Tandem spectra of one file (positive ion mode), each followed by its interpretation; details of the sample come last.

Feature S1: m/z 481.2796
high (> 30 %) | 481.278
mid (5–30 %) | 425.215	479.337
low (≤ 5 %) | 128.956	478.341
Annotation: Likely formula C24H42O8 ([M+Na]+, ion C24H42NaO8+). This ion alone may not settle the call. Confidence 0.90. tR 468 s.
Peak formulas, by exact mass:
- 425.215 C20H34NaO8+ loss of C4H8
- 481.278 C24H42NaO8+ precursor

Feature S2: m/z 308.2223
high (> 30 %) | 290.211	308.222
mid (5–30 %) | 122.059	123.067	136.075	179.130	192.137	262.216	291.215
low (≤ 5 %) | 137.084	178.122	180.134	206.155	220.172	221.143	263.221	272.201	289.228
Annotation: Likely formula C18H29NO3 ([M+H]+, ion C18H30NO3+). Class: Pyridines and derivatives. Confidence 1.00. tR 247 s.
Peak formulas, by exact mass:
- 122.059 C7H8NO+
- 136.075 C8H10NO+
- 192.137 C12H18NO+
- 262.216 C17H28NO+ loss of CH2O2
- 290.211 C18H28NO2+ loss of H2O
- 308.222 C18H30NO3+ precursor

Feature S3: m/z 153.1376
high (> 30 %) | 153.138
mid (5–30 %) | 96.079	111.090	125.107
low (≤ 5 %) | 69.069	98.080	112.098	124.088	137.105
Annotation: Composition C9H17N2+; not identified further. Class: Azepanes. Confidence 0.99. tR 729 s.
Peak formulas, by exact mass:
- 69.069 C5H9+ loss of C4H8N2
- 96.079 C6H10N+ loss of C3H7N
- 111.090 C6H11N2+ loss of C3H6
- 125.107 C7H13N2+ loss of C2H4
- 137.105 C8H13N2+ loss of CH4
- 153.138 C9H17N2+ precursor

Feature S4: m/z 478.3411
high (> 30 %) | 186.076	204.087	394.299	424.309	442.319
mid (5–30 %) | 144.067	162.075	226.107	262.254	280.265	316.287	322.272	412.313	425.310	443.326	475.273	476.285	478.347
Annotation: Likely formula C24H47NO8 ([M+H]+, ion C24H48NO8+). Confidence 0.94. tR 301 s.
Peak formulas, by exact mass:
- 162.075 C6H12NO4+
- 186.076 C8H12NO4+
- 204.087 C8H14NO5+
- 226.107 C11H16NO4+
- 262.254 C18H32N+
- 280.265 C18H34NO+
- 442.319 C24H44NO6+ loss of 2 H2O

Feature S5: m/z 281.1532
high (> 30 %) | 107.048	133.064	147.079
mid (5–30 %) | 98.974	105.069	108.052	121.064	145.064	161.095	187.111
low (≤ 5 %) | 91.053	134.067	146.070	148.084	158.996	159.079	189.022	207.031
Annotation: Composition C19H21O2+; not identified further. Confidence 0.98. tR 215 s.
Peak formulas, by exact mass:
- 105.069 C8H9+
- 107.048 C7H7O+
- 121.064 C8H9O+
- 133.064 C9H9O+
- 145.064 C10H9O+
- 147.079 C10H11O+
- 161.095 C11H13O+
- 187.111 C13H15O+ loss of C6H6O

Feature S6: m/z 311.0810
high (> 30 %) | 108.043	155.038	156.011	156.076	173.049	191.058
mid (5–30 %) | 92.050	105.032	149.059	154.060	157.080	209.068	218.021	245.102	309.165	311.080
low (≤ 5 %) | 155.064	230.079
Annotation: C12H14N4O4S, [M+H]+: Sulfadimethoxine or an isomer (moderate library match). COc1cc(NS(=O)(=O)c2ccc(N)cc2)nc(OC)n1 Ambiguous: Sulfadoxine (COc1ncnc(NS(=O)(=O)c2ccc(N)cc2)c1OC) fits too. Compound class: Benzenoids > Benzene and substituted derivatives. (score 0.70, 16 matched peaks). tR 236 s.
Peak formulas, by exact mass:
- 92.050 C6H6N+
- 108.043 C6H6NO+
- 154.060 C6H8N3O2+
- 156.011 C6H6NO2S+
- 156.076 C6H10N3O2+
- 218.021 C6H8N3O4S+ loss of C6H7N
- 245.102 C12H13N4O2+ loss of H2O2S
- 311.080 C12H15N4O4S+ precursor

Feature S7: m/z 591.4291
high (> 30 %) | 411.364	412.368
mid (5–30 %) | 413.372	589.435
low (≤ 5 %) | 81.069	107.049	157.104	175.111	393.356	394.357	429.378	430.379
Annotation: Likely formula C35H58O7 ([M+H]+, ion C35H59O7+). Confidence 0.95. tR 452 s.
Ranked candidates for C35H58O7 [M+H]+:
- CCC(CCC(C)C1CCC2C3C(=O)C=C4CC(OC5OC(CO)C(O)C(O)C5O)CCC4(C)C3CCC12C)C(C)C: 47%
- none of these: 53%
Peak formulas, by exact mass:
- 411.364 C29H47O+

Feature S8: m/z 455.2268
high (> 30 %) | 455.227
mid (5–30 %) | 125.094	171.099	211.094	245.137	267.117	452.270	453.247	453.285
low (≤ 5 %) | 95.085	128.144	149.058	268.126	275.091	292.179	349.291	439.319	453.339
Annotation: Tentative composition C21H36NaO9+. tR 278 s.
Peak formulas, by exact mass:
- 95.085 C7H11+
- 267.117 C12H20NaO5+
- 455.227 C21H36NaO9+ precursor

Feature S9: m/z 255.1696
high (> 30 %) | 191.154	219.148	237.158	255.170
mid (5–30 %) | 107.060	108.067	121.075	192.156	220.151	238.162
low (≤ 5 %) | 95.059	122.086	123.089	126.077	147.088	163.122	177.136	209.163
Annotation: Likely formula C13H22N2O3 ([M+H]+, ion C13H23N2O3+). Class: Hydroxy acids and derivatives. Confidence 0.97. tR 153 s.
Peak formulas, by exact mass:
- 107.060 C6H7N2+
- 121.075 C7H9N2+
- 177.136 C11H17N2+ loss of C2H6O3
- 191.154 C12H19N2+ loss of CH2O2 + H2O
- 209.163 C12H21N2O+ loss of CH2O2
- 219.148 C13H19N2O+ loss of 2 H2O
- 237.158 C13H21N2O2+ loss of H2O
- 255.170 C13H23N2O3+ precursor

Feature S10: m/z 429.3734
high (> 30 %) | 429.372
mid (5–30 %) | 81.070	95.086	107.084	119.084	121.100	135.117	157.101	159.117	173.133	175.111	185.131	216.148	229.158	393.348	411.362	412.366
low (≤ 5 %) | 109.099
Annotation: Likely formula C29H48O2 ([M+H]+, ion C29H49O2+). Class: Steroids and steroid derivatives. Confidence 0.85. tR 543 s.
Ranked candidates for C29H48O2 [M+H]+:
- CCC(CCC(C)C1CCC2C3C(=O)C=C4CC(O)CCC4(C)C3CCC12C)C(C)C: 23%
- 6alpha-hydroxystigmast-4-en-3-one, CCC(CCC(C)C1CCC2C3CC(O)C4=CC(=O)CCC4(C)C3CCC12C)C(C)C: 10%
- CCC(CCC(C)C1CCC2C3C(C=O)=C4CC(O)CCC4(C)C3CCC12C)C(C)C: 5%
- none of these: 62%
Peak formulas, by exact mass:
- 81.070 C6H9+
- 95.086 C7H11+
- 107.084 C8H11+
- 109.099 C8H13+
- 119.084 C9H11+
- 121.100 C9H13+
- 135.117 C10H15+
- 157.101 C12H13+
- 159.117 C12H15+
- 173.133 C13H17+
- 175.111 C12H15O+
- 185.131 C14H17+
- 229.158 C16H21O+
- 393.348 C29H45+ loss of 2 H2O
- 411.362 C29H47O+ loss of H2O
- 429.372 C29H49O2+ precursor

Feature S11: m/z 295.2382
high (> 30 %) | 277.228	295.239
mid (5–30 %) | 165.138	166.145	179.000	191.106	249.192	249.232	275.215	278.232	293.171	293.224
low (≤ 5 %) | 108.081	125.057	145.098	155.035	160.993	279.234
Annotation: C17H31N2O2+ fits the precursor and fragments; [M+H]+ of C17H30N2O2. Structure not assigned. tR 254 s.
Peak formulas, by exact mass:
- 108.081 C7H10N+
- 145.098 C6H13N2O2+
- 165.138 C10H17N2+
- 249.192 C15H25N2O+ loss of C2H6O
- 249.232 C16H29N2+ loss of CH2O2
- 277.228 C17H29N2O+ loss of H2O
- 295.239 C17H31N2O2+ precursor

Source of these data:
Sample origin: Homo sapiens
Acquired on: maXis
Preparation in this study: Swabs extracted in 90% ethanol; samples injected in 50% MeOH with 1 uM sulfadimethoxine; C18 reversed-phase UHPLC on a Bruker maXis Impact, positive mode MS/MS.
Sample: clinical group: pregnant; material: rectal swab; treatment: after probiotic supplement; method: C18 RP-UHPLC, positive, Bruker maXis Impact
Project: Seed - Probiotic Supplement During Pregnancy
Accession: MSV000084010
